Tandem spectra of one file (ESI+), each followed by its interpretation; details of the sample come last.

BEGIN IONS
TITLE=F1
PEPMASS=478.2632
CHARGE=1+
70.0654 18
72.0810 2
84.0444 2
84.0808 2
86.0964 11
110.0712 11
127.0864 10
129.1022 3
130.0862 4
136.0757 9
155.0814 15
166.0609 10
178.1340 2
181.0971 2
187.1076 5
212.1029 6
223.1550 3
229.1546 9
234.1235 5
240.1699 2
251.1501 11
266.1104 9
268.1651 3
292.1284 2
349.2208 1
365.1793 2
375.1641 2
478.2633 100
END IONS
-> Likely formula C21H37N5O6 ([M+Na]+, ion C21H37N5NaO6+). This ion alone may not settle the call. Estimated probability 0.93. Observed at 198 s.
Fragment ions: 478.2633 C21H37N5NaO6+ (precursor); 375.1641 C16H24N4NaO5+ loss of C5H13NO; 365.1793 C15H26N4NaO5+ loss of C6H11NO; 349.2208 C16H30N4NaO3+ loss of C5H7NO3; 268.1651 C13H22N3O3+; 234.1235 C12H16N3O2+; 229.1546 C11H21N2O3+; 212.1029 C9H14N3O3+; 187.1076 C8H15N2O3+; 181.0971 C9H13N2O2+; 178.1340 C10H16N3+; 166.0609 C7H8N3O2+; 155.0814 C7H11N2O2+; 136.0757 C8H10NO+; 130.0862 C6H12NO2+; 129.1022 C6H13N2O+; 127.0864 C6H11N2O+; 110.0712 C5H8N3+; 86.0964 C5H12N+; 84.0808 C5H10N+; 84.0444 C4H6NO+; 72.0810 C4H10N+; 70.0654 C4H8N+

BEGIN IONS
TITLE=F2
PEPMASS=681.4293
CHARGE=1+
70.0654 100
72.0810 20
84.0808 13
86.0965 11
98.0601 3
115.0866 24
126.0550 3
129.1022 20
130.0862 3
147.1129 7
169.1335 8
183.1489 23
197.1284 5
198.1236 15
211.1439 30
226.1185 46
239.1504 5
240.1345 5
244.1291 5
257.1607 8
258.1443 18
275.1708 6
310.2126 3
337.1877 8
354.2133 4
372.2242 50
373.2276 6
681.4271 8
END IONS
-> Likely formula C32H56N8O8 ([M+H]+, ion C32H57N8O8+). Estimated probability 0.98. Observed at 198 s.
Chance of each structure for C32H56N8O8 [M+H]+: CC(C)CC(N)C(=O)N1CCCC1C(=O)NC(C(=O)N1CCCC1C(=O)NC(CCC(N)=O)C(=O)NC(CCCCN)C(=O)O)C(C)C (0.08); CCC(C)C(NC(=O)C1CCCN1C(=O)C(N)C(C)C)C(=O)N1CCCC1C(=O)NC(CCC(N)=O)C(=O)NC(CCCCN)C(=O)O (in silico) (0.03); not listed (0.89)
Fragment ions: 681.4271 C32H57N8O8+ (precursor); 372.2242 C16H30N5O5+; 275.1708 C11H23N4O4+; 258.1443 C11H20N3O4+; 257.1607 C11H21N4O3+; 244.1291 C10H18N3O4+; 240.1345 C11H18N3O3+; 239.1504 C11H19N4O2+; 226.1185 C10H16N3O3+; 211.1439 C11H19N2O2+; 198.1236 C9H16N3O2+; 197.1284 C10H17N2O2+; 183.1489 C10H19N2O+; 169.1335 C9H17N2O+; 147.1129 C6H15N2O2+; 129.1022 C6H13N2O+; 115.0866 C5H11N2O+; 86.0965 C5H12N+; 84.0808 C5H10N+; 72.0810 C4H10N+; 70.0654 C4H8N+

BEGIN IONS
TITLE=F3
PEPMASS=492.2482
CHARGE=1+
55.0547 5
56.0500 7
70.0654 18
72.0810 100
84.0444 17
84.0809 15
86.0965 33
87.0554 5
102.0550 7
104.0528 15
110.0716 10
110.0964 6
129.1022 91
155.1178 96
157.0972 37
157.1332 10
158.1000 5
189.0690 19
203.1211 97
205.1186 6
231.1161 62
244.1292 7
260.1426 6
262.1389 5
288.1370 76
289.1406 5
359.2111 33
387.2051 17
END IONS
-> Likely formula C20H37N5O7S ([M+H]+, ion C20H38N5O7S+). Class: Polypeptides. Estimated probability 0.96. Observed at 200 s.
Chance of each structure for C20H37N5O7S [M+H]+: CSCCC(NC(=O)C(N)C(C)C)C(=O)NCC(=O)NC(C(=O)NC(CO)C(=O)O)C(C)C (in silico) (0.15); not listed (0.85)
Fragment ions: 387.2051 C17H31N4O4S+ loss of C3H7NO3; 359.2111 C16H31N4O3S+ loss of C4H7NO4; 288.1370 C12H22N3O3S+; 244.1292 C10H18N3O4+; 205.1186 C8H17N2O4+; 203.1211 C9H19N2OS+; 157.1332 C8H17N2O+; 157.0972 C7H13N2O2+; 155.1178 C8H15N2O+; 129.1022 C6H13N2O+; 110.0964 C7H12N+; 110.0716 C5H8N3+; 104.0528 C4H10NS+; 102.0550 C4H8NO2+; 87.0554 C3H7N2O+; 86.0965 C5H12N+; 84.0809 C5H10N+; 84.0444 C4H6NO+; 72.0810 C4H10N+; 70.0654 C4H8N+; 56.0500 C3H6N+; 55.0547 C4H7+

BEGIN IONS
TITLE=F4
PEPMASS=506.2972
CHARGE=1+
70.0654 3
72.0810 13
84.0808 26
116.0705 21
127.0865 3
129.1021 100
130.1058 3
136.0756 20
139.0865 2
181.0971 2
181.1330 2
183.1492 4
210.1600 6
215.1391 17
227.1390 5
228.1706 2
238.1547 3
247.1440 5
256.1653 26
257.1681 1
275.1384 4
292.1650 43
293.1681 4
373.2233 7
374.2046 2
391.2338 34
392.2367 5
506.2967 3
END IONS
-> Likely formula C25H39N5O6 ([M+H]+, ion C25H40N5O6+). Estimated probability 0.99. Observed at 202 s.
Chance of each structure for C25H39N5O6 [M+H]+: CC(C)C(NC(=O)C(CCCCN)NC(=O)C(N)Cc1ccc(O)cc1)C(=O)N1CCCC1C(=O)O (in silico) (0.22); not listed (0.78)
Fragment ions: 506.2967 C25H40N5O6+ (precursor); 391.2338 C20H31N4O4+ loss of C5H9NO2; 373.2233 C20H29N4O3+ loss of C5H11NO3; 292.1650 C15H22N3O3+; 275.1384 C15H19N2O3+; 256.1653 C12H22N3O3+; 247.1440 C14H19N2O2+; 227.1390 C11H19N2O3+; 215.1391 C10H19N2O3+; 210.1600 C11H20N3O+; 183.1492 C10H19N2O+; 136.0756 C8H10NO+; 129.1021 C6H13N2O+; 116.0705 C5H10NO2+; 84.0808 C5H10N+; 72.0810 C4H10N+

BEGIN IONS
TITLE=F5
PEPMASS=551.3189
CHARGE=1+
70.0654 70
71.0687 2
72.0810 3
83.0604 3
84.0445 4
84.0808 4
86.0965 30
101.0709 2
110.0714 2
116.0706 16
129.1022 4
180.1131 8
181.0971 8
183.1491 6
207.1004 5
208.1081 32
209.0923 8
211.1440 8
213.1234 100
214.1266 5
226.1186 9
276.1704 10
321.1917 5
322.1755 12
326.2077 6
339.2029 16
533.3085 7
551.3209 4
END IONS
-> Likely formula C26H42N6O7 ([M+H]+, ion C26H43N6O7+). Class: Polypeptides. Estimated probability 0.99. Observed at 207 s.
Chance of each structure for C26H42N6O7 [M+H]+: CC(C)CC(NC(=O)C1CCCN1C(=O)C(N)CCC(N)=O)C(=O)N1CCCC1C(=O)N1CCCC1C(=O)O (in silico) (0.08); CCC(C)C(NC(=O)C(CCC(N)=O)NC(=O)C1CCCN1)C(=O)N1CCCC1C(=O)N1CCCC1C(=O)O (in silico) (0.03); CCC(C)C(NC(=O)C1CCCN1C(=O)C(N)CCC(N)=O)C(=O)N1CCCC1C(=O)N1CCCC1C(=O)O (in silico) (0.03); not listed (0.86)
Fragment ions: 551.3209 C26H43N6O7+ (precursor); 533.3085 C26H41N6O6+ loss of H2O; 339.2029 C16H27N4O4+; 326.2077 C16H28N3O4+; 322.1755 C16H24N3O4+; 276.1704 C15H22N3O2+; 226.1186 C10H16N3O3+; 213.1234 C10H17N2O3+; 211.1440 C11H19N2O2+; 209.0923 C10H13N2O3+; 208.1081 C10H14N3O2+; 183.1491 C10H19N2O+; 181.0971 C9H13N2O2+; 180.1131 C9H14N3O+; 116.0706 C5H10NO2+; 86.0965 C5H12N+; 84.0445 C4H6NO+; 70.0654 C4H8N+

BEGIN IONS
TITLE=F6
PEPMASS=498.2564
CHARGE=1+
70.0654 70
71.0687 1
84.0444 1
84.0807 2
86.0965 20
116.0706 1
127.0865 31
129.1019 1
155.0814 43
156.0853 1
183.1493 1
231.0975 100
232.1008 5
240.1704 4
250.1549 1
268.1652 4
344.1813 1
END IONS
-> Composition C22H36N5O8+; not identified further. Class: Polypeptides. Estimated probability 0.97. Observed at 208 s.
Fragment ions: 268.1652 C13H22N3O3+; 240.1704 C12H22N3O2+; 231.0975 C9H15N2O5+; 155.0814 C7H11N2O2+; 127.0865 C6H11N2O+; 86.0965 C5H12N+; 70.0654 C4H8N+

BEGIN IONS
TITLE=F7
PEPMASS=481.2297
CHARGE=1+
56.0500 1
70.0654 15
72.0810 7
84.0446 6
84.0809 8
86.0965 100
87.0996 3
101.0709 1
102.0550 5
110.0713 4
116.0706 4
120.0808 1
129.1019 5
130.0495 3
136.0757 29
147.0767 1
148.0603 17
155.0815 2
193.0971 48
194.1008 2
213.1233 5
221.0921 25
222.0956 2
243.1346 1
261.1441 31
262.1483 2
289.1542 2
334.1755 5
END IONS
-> Likely formula C22H32N4O8 ([M+H]+, ion C22H33N4O8+). Class: Polypeptides. Estimated probability 1.00. Observed at 210 s.
Chance of each structure for C22H32N4O8 [M+H]+: CC(C)CC(NC(=O)C(Cc1ccc(O)cc1)NC(=O)CN)C(=O)NC(CCC(=O)O)C(=O)O (in silico) (0.19); CCC(C)C(NC(=O)C(Cc1ccc(O)cc1)NC(=O)CN)C(=O)NC(CCC(=O)O)C(=O)O (in silico) (0.03); not listed (0.78)
Fragment ions: 334.1755 C17H24N3O4+ loss of C5H9NO4; 261.1441 C11H21N2O5+; 221.0921 C11H13N2O3+; 213.1233 C10H17N2O3+; 193.0971 C10H13N2O2+; 148.0603 C5H10NO4+; 136.0757 C8H10NO+; 129.1019 C6H13N2O+; 116.0706 C5H10NO2+; 102.0550 C4H8NO2+; 86.0965 C5H12N+; 84.0809 C5H10N+; 84.0446 C4H6NO+; 72.0810 C4H10N+; 70.0654 C4H8N+

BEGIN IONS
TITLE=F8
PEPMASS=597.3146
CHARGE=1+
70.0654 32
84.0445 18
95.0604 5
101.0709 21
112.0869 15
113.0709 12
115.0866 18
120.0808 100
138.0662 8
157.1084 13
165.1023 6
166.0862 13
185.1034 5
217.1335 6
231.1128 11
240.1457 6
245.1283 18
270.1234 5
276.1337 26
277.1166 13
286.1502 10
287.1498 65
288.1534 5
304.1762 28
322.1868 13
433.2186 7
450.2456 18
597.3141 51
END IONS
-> Likely formula C29H40N8O6 ([M+H]+, ion C29H41N8O6+). Class: Polypeptides. Estimated probability 0.91. Observed at 211 s.
Chance of each structure for C29H40N8O6 [M+H]+: N=C(N)NCCCC(NC(=O)C(N)Cc1ccccc1)C(=O)NC(CCC(N)=O)C(=O)NC(Cc1ccccc1)C(=O)O (in silico) (0.23); not listed (0.77)
Fragment ions: 597.3141 C29H41N8O6+ (precursor); 450.2456 C20H32N7O5+ loss of C9H9NO; 433.2186 C20H29N6O5+ loss of C9H12N2O; 322.1868 C15H24N5O3+; 286.1502 C11H20N5O4+; 277.1166 C10H13N8O2+; 276.1337 C14H18N3O3+; 270.1234 C15H16N3O2+; 245.1283 C14H17N2O2+; 240.1457 C10H18N5O2+; 231.1128 C13H15N2O2+; 217.1335 C13H17N2O+; 185.1034 C7H13N4O2+; 166.0862 C9H12NO2+; 165.1023 C9H13N2O+; 157.1084 C6H13N4O+; 138.0662 C6H8N3O+; 120.0808 C8H10N+; 115.0866 C5H11N2O+; 113.0709 C5H9N2O+; 112.0869 C5H10N3+; 101.0709 C4H9N2O+; 95.0604 C5H7N2+; 84.0445 C4H6NO+; 70.0654 C4H8N+

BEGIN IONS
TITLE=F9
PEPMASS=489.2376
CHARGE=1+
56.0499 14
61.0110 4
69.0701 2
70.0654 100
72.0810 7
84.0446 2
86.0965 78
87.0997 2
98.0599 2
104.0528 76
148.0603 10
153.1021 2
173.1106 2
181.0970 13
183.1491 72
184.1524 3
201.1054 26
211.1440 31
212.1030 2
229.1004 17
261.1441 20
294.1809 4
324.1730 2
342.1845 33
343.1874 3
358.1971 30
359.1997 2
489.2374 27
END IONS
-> Likely formula C21H36N4O7S ([M+H]+, ion C21H37N4O7S+). Class: Polypeptides. Estimated probability 0.94. Observed at 212 s.
Chance of each structure for C21H36N4O7S [M+H]+: CCC(C)C(NC(=O)C1CCCN1C(=O)C(N)CCSC)C(=O)NC(CCC(=O)O)C(=O)O (in silico) (0.15); not listed (0.85)
Fragment ions: 489.2374 C21H37N4O7S+ (precursor); 358.1971 C16H28N3O6+ loss of C5H9NOS; 342.1845 C16H28N3O3S+ loss of C5H9NO4; 294.1809 C15H24N3O3+ loss of C6H13NO4S; 261.1441 C11H21N2O5+; 211.1440 C11H19N2O2+; 201.1054 C9H17N2OS+; 183.1491 C10H19N2O+; 181.0970 C9H13N2O2+; 148.0603 C5H10NO4+; 104.0528 C4H10NS+; 86.0965 C5H12N+; 72.0810 C4H10N+; 70.0654 C4H8N+; 56.0499 C3H6N+

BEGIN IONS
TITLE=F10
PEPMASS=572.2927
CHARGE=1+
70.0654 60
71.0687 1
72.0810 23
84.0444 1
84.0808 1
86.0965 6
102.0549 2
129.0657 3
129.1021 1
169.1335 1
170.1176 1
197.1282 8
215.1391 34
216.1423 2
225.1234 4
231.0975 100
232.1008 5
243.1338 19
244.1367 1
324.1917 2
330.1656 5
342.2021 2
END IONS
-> Likely formula C25H41N5O10 ([M+H]+, ion C25H42N5O10+). Estimated probability 1.00. Observed at 213 s.
Chance of each structure for C25H41N5O10 [M+H]+: CCC(C)C(NC(=O)C(N)CCC(=O)O)C(=O)NC(C(=O)N1CCCC1C(=O)NC(CC(=O)O)C(=O)O)C(C)C (in silico) (0.06); CC(C)CC(NC(=O)C(N)CCC(=O)O)C(=O)NC(C(=O)N1CCCC1C(=O)NC(CC(=O)O)C(=O)O)C(C)C (in silico) (0.04); not listed (0.90)
Fragment ions: 330.1656 C14H24N3O6+; 243.1338 C11H19N2O4+; 231.0975 C9H15N2O5+; 215.1391 C10H19N2O3+; 197.1282 C10H17N2O2+; 86.0965 C5H12N+; 72.0810 C4H10N+; 70.0654 C4H8N+

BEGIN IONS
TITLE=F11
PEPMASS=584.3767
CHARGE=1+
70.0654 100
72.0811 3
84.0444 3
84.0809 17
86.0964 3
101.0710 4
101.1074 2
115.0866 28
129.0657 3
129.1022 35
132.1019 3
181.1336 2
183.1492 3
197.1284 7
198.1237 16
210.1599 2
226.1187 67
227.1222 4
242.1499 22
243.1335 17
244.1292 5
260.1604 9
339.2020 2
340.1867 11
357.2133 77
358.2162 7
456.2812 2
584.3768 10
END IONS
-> Likely formula C27H49N7O7 ([M+H]+, ion C27H50N7O7+). Estimated probability 1.00. Observed at 215 s.
Chance of each structure for C27H49N7O7 [M+H]+: CC(C)CC(NC(=O)C(CCC(N)=O)NC(=O)C1CCCN1C(=O)C(NC(=O)C(N)CCCCN)C(C)C)C(=O)O (in silico) (0.09); CCC(C)C(NC(=O)C(CCC(N)=O)NC(=O)C1CCCN1C(=O)C(NC(=O)C(N)CCCCN)C(C)C)C(=O)O (in silico) (0.03); not listed (0.88)
Fragment ions: 584.3768 C27H50N7O7+ (precursor); 357.2133 C16H29N4O5+; 340.1867 C16H26N3O5+; 260.1604 C11H22N3O4+; 244.1292 C10H18N3O4+; 243.1335 C11H19N2O4+; 242.1499 C11H20N3O3+; 226.1187 C10H16N3O3+; 198.1237 C9H16N3O2+; 197.1284 C10H17N2O2+; 129.1022 C6H13N2O+; 115.0866 C5H11N2O+; 84.0809 C5H10N+; 70.0654 C4H8N+

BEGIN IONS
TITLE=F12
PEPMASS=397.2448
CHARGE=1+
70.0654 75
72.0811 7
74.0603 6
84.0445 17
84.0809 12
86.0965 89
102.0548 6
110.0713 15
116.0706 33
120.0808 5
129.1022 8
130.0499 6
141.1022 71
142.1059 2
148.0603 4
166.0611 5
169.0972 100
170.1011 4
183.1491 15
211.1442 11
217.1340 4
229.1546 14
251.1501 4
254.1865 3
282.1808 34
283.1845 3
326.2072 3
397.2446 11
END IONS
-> Likely formula C19H32N4O5 ([M+H]+, ion C19H33N4O5+). Class: Polypeptides. Estimated probability 0.97. Observed at 216 s.
Chance of each structure for C19H32N4O5 [M+H]+: CC(C)CC(NC(=O)C1CCCN1C(=O)C(C)N)C(=O)N1CCCC1C(=O)O (in silico) (0.09); CCC(C)C(NC(=O)C1CCCN1C(=O)C(C)N)C(=O)N1CCCC1C(=O)O (in silico) (0.06); not listed (0.85)
Fragment ions: 397.2446 C19H33N4O5+ (precursor); 282.1808 C14H24N3O3+ loss of C5H9NO2; 229.1546 C11H21N2O3+ loss of C8H12N2O2; 217.1340 C13H17N2O+ loss of C6H16N2O4; 211.1442 C11H19N2O2+ loss of C8H14N2O3; 183.1491 C10H19N2O+; 169.0972 C8H13N2O2+; 166.0611 C7H8N3O2+; 141.1022 C7H13N2O+; 130.0499 C5H8NO3+; 129.1022 C6H13N2O+; 120.0808 C8H10N+; 116.0706 C5H10NO2+; 110.0713 C5H8N3+; 102.0548 C4H8NO2+; 86.0965 C5H12N+; 84.0809 C5H10N+; 84.0445 C4H6NO+; 74.0603 C3H8NO+; 72.0811 C4H10N+; 70.0654 C4H8N+

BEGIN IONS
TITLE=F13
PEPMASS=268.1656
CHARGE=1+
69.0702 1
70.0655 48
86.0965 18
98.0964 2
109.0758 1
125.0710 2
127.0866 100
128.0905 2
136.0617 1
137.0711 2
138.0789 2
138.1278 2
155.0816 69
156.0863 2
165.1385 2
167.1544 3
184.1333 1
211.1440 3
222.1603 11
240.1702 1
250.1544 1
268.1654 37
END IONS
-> Composition C13H22N3O3+; not identified further. Estimated probability 0.99. Observed at 217 s.
Fragment ions: 268.1654 C13H22N3O3+ (precursor); 222.1603 C12H20N3O+ loss of CH2O2; 155.0816 C7H11N2O2+ loss of C6H11NO; 127.0866 C6H11N2O+ loss of C7H11NO2; 86.0965 C5H12N+ loss of C8H10N2O3; 70.0655 C4H8N+ loss of C9H14N2O3

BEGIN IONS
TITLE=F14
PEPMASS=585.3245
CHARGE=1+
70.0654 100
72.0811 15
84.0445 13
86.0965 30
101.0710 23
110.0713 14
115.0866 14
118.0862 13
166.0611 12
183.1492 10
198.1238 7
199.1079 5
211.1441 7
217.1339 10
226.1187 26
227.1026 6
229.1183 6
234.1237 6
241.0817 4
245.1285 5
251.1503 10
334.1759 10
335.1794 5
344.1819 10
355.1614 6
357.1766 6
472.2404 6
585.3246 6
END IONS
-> Likely formula C26H44N6O9 ([M+H]+, ion C26H45N6O9+). Estimated probability 0.96. Observed at 218 s.
Fragment ions: 585.3246 C26H45N6O9+ (precursor); 472.2404 C20H34N5O8+ loss of C6H11NO; 357.1766 C15H25N4O6+; 355.1614 C15H23N4O6+; 344.1819 C15H26N3O6+; 334.1759 C17H24N3O4+; 251.1503 C12H19N4O2+; 245.1285 C14H17N2O2+; 241.0817 C10H13N2O5+; 234.1237 C12H16N3O2+; 229.1183 C10H17N2O4+; 227.1026 C10H15N2O4+; 226.1187 C10H16N3O3+; 217.1339 C13H17N2O+; 211.1441 C11H19N2O2+; 199.1079 C9H15N2O3+; 198.1238 C9H16N3O2+; 183.1492 C10H19N2O+; 166.0611 C7H8N3O2+; 118.0862 C5H12NO2+; 115.0866 C5H11N2O+; 110.0713 C5H8N3+; 101.0710 C4H9N2O+; 86.0965 C5H12N+; 84.0445 C4H6NO+; 72.0811 C4H10N+; 70.0654 C4H8N+

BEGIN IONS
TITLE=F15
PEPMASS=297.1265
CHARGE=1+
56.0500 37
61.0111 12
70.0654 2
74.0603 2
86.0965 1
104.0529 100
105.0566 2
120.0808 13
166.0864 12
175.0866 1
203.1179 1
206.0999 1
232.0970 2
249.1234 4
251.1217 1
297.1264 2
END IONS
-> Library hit: H-Met-Phe-OH; C14H20N2O3S; [M+H]+; CSCCC(N)C(=O)NC(Cc1ccccc1)C(=O)O. Observed at 219 s.
Fragment ions: 297.1264 C14H21N2O3S+ (precursor); 251.1217 C13H19N2OS+ loss of CH2O2; 249.1234 C13H17N2O3+ loss of CH4S; 232.0970 C13H14NO3+ loss of CH7NS; 206.0999 C12H16NS+ loss of C2H5NO3; 203.1179 C12H15N2O+ loss of C2H6O2S; 175.0866 C10H11N2O+ loss of C4H10O2S; 166.0864 C9H12NO2+ from *NC(Cc1ccccc1)C(=O)O; 120.0808 C8H10N+ phenylalanine immonium; 104.0529 C4H10NS+ from *C(N)CCSC; 86.0965 C5H12N+; 74.0603 C3H8NO+; 70.0654 C4H8N+; 61.0111 C2H5S+; 56.0500 C3H6N+

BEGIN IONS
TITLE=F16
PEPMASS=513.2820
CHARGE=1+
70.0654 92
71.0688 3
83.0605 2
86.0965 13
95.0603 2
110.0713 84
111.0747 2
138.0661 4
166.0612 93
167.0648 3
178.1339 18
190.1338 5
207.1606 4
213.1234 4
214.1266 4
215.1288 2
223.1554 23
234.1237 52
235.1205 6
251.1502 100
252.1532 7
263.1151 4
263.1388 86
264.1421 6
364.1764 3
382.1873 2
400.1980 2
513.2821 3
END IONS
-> Composition C26H37N6O5+; not identified further. Class: Polypeptides. Estimated probability 1.00. Observed at 219 s.
Fragment ions: 513.2821 C26H37N6O5+ (precursor); 263.1388 C14H19N2O3+; 251.1502 C12H19N4O2+; 234.1237 C12H16N3O2+; 223.1554 C11H19N4O+; 207.1606 C11H19N4+; 190.1338 C11H16N3+; 178.1339 C10H16N3+; 166.0612 C7H8N3O2+; 138.0661 C6H8N3O+; 110.0713 C5H8N3+; 86.0965 C5H12N+; 70.0654 C4H8N+

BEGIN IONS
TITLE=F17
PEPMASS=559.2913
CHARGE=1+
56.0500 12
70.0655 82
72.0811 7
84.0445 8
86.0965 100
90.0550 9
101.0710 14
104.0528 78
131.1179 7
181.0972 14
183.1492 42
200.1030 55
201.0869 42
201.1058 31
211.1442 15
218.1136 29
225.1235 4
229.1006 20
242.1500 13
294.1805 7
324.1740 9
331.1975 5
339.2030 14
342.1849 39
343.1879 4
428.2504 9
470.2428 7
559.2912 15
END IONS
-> Likely formula C24H42N6O7S ([M+H]+, ion C24H43N6O7S+). Class: Polypeptides. Estimated probability 0.98. Observed at 221 s.
Chance of each structure for C24H42N6O7S [M+H]+: CCC(C)C(NC(=O)C1CCCN1C(=O)C(N)CCSC)C(=O)NC(CCC(N)=O)C(=O)NC(C)C(=O)O (0.29); CSCCC(N)C(=O)N1CCCC1C(=O)NC(CC(C)C)C(=O)NC(CCC(N)=O)C(=O)NC(C)C(=O)O (in silico) (0.05); not listed (0.66)
Fragment ions: 559.2912 C24H43N6O7S+ (precursor); 470.2428 C21H36N5O5S+ loss of C3H7NO2; 428.2504 C19H34N5O6+ loss of C5H9NOS; 342.1849 C16H28N3O3S+; 339.2030 C16H27N4O4+; 331.1975 C14H27N4O5+; 324.1740 C16H26N3O2S+; 294.1805 C15H24N3O3+; 242.1500 C11H20N3O3+; 218.1136 C8H16N3O4+; 211.1442 C11H19N2O2+; 201.1058 C9H17N2OS+; 201.0869 C8H13N2O4+; 200.1030 C8H14N3O3+; 183.1492 C10H19N2O+; 181.0972 C9H13N2O2+; 131.1179 C6H15N2O+; 104.0528 C4H10NS+; 101.0710 C4H9N2O+; 90.0550 C3H8NO2+; 86.0965 C5H12N+; 84.0445 C4H6NO+; 72.0811 C4H10N+; 70.0655 C4H8N+; 56.0500 C3H6N+

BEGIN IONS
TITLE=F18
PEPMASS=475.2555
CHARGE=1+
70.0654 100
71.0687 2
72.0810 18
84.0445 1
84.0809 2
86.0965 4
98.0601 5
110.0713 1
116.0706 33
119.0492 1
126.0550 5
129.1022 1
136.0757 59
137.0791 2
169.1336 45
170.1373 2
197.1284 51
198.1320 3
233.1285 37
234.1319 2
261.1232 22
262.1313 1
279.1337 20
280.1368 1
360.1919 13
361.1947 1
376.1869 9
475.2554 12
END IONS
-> Likely formula C24H34N4O6 ([M+H]+, ion C24H35N4O6+). Class: Polypeptides. Estimated probability 1.00. Observed at 221 s.
Chance of each structure for C24H34N4O6 [M+H]+: CC(C)C(N)C(=O)N1CCCC1C(=O)NC(Cc1ccc(O)cc1)C(=O)N1CCCC1C(=O)O (in silico) (0.22); not listed (0.78)
Fragment ions: 475.2554 C24H35N4O6+ (precursor); 376.1869 C19H26N3O5+ loss of C5H9NO; 360.1919 C19H26N3O4+ loss of C5H9NO2; 279.1337 C14H19N2O4+ loss of C10H16N2O2; 261.1232 C14H17N2O3+; 233.1285 C13H17N2O2+; 197.1284 C10H17N2O2+; 169.1336 C9H17N2O+; 136.0757 C8H10NO+; 126.0550 C6H8NO2+; 116.0706 C5H10NO2+; 98.0601 C5H8NO+; 86.0965 C5H12N+; 72.0810 C4H10N+; 70.0654 C4H8N+

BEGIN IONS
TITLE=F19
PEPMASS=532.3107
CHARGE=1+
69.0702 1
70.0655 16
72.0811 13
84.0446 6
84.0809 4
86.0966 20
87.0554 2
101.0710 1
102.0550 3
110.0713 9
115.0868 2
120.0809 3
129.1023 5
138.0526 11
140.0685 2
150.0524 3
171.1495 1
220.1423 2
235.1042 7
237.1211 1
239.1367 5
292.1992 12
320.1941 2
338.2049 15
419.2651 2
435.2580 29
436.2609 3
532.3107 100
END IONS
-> Likely formula C25H43N5O6 ([M+Na]+, ion C25H43N5NaO6+). Class: Polypeptides. Estimated probability 0.97. Observed at 222 s.
Fragment ions: 532.3107 C25H43N5NaO6+ (precursor); 435.2580 C20H36N4NaO5+ loss of C5H7NO; 419.2651 C22H35N4O4+ loss of C3H8NNaO2; 239.1367 C10H20N2NaO3+; 237.1211 C10H18N2NaO3+; 235.1042 C7H15N4O5+; 220.1423 C10H19N3NaO+; 171.1495 C9H19N2O+; 150.0524 C6H9NNaO2+; 140.0685 C5H11NNaO2+; 138.0526 C5H9NNaO2+; 129.1023 C6H13N2O+; 120.0809 C8H10N+; 115.0868 C5H11N2O+; 110.0713 C5H8N3+; 102.0550 C4H8NO2+; 101.0710 C4H9N2O+; 87.0554 C3H7N2O+; 86.0966 C5H12N+; 84.0809 C5H10N+; 84.0446 C4H6NO+; 72.0811 C4H10N+; 70.0655 C4H8N+; 69.0702 C5H9+

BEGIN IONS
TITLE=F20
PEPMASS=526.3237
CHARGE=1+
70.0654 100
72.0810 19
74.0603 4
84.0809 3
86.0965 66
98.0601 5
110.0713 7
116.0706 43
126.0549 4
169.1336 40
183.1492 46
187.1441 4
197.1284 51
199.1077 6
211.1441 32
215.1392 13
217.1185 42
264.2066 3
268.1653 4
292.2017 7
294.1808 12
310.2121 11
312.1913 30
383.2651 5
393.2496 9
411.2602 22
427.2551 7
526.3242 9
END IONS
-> Likely formula C25H43N5O7 ([M+H]+, ion C25H44N5O7+). Class: Polypeptides. Estimated probability 1.00. Observed at 224 s.
Fragment ions: 526.3242 C25H44N5O7+ (precursor); 427.2551 C20H35N4O6+ loss of C5H9NO; 411.2602 C20H35N4O5+ loss of C5H9NO2; 393.2496 C20H33N4O4+ loss of C5H11NO3; 383.2651 C19H35N4O4+ loss of C6H9NO3; 312.1913 C15H26N3O4+; 310.2121 C16H28N3O3+; 294.1808 C15H24N3O3+; 292.2017 C16H26N3O2+; 268.1653 C13H22N3O3+; 217.1185 C9H17N2O4+; 215.1392 C10H19N2O3+; 211.1441 C11H19N2O2+; 199.1077 C9H15N2O3+; 197.1284 C10H17N2O2+; 187.1441 C9H19N2O2+; 183.1492 C10H19N2O+; 169.1336 C9H17N2O+; 126.0549 C6H8NO2+; 116.0706 C5H10NO2+; 110.0713 C5H8N3+; 98.0601 C5H8NO+; 86.0965 C5H12N+; 74.0603 C3H8NO+; 72.0810 C4H10N+; 70.0654 C4H8N+

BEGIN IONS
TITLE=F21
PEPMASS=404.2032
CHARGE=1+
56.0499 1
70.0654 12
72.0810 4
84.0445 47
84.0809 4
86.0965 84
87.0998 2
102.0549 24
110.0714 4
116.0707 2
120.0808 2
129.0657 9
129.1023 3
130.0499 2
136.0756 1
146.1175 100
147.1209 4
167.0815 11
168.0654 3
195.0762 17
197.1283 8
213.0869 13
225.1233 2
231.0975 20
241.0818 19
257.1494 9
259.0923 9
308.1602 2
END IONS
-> Likely formula C17H29N3O8 ([M+H]+, ion C17H30N3O8+). Class: Polypeptides. Estimated probability 1.00. Observed at 226 s.
Chance of each structure for C17H29N3O8 [M+H]+: COC(=O)C(CC(C)C)NC(=O)C(CCC(=O)O)NC(=O)C(N)CCC(=O)O (in silico) (0.16); CCC(C)C(NC(=O)C(CCC(=O)O)NC(=O)C(N)CCC(=O)O)C(=O)OC (in silico) (0.04); not listed (0.80)
Fragment ions: 259.0923 C10H15N2O6+ loss of C7H15NO2; 257.1494 C12H21N2O4+ loss of C5H9NO4; 241.0818 C10H13N2O5+ loss of C7H17NO3; 231.0975 C9H15N2O5+ loss of C8H15NO3; 213.0869 C9H13N2O4+ loss of C8H17NO4; 197.1283 C10H17N2O2+; 195.0762 C9H11N2O3+; 167.0815 C8H11N2O2+; 146.1175 C7H16NO2+; 129.0657 C5H9N2O2+; 110.0714 C5H8N3+; 102.0549 C4H8NO2+; 86.0965 C5H12N+; 84.0445 C4H6NO+; 72.0810 C4H10N+; 70.0654 C4H8N+

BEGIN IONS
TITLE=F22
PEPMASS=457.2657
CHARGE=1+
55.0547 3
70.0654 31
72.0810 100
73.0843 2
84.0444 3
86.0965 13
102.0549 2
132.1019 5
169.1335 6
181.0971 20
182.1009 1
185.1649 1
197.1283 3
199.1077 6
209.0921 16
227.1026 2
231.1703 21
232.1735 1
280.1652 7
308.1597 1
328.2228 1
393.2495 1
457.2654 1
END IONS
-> Likely formula C21H36N4O7 ([M+H]+, ion C21H37N4O7+). Class: Polypeptides. Estimated probability 1.00. Observed at 227 s.
Chance of each structure for C21H36N4O7 [M+H]+: CC(C)CC(NC(=O)C(NC(=O)C1CCCN1C(=O)C(N)CCC(=O)O)C(C)C)C(=O)O (in silico) (0.13); CCC(C)C(NC(=O)C(NC(=O)C1CCCN1C(=O)C(N)CCC(=O)O)C(C)C)C(=O)O (in silico) (0.06); not listed (0.81)
Fragment ions: 457.2654 C21H37N4O7+ (precursor); 280.1652 C14H22N3O3+ loss of C7H15NO4; 231.1703 C11H23N2O3+; 209.0921 C10H13N2O3+; 199.1077 C9H15N2O3+; 181.0971 C9H13N2O2+; 169.1335 C9H17N2O+; 132.1019 C6H14NO2+; 86.0965 C5H12N+; 72.0810 C4H10N+; 70.0654 C4H8N+

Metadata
Source given for the study: food fermentation metagenome
Instrument: Q Exactive
Study design: Untargeted metabolomics of cheese-associated microbial cultures, including bacterial and fungal isolates grown alone and in co-culture with E. coli strains. The design includes monocultures and pairwise co-cultures plus solvent, wash and standard runs.
Preparation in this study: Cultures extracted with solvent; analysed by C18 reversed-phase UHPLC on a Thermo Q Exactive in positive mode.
This injection: method: C18 RP-UHPLC positive, Q Exactive
Title: cheese cultures - Jan 2018
Accession: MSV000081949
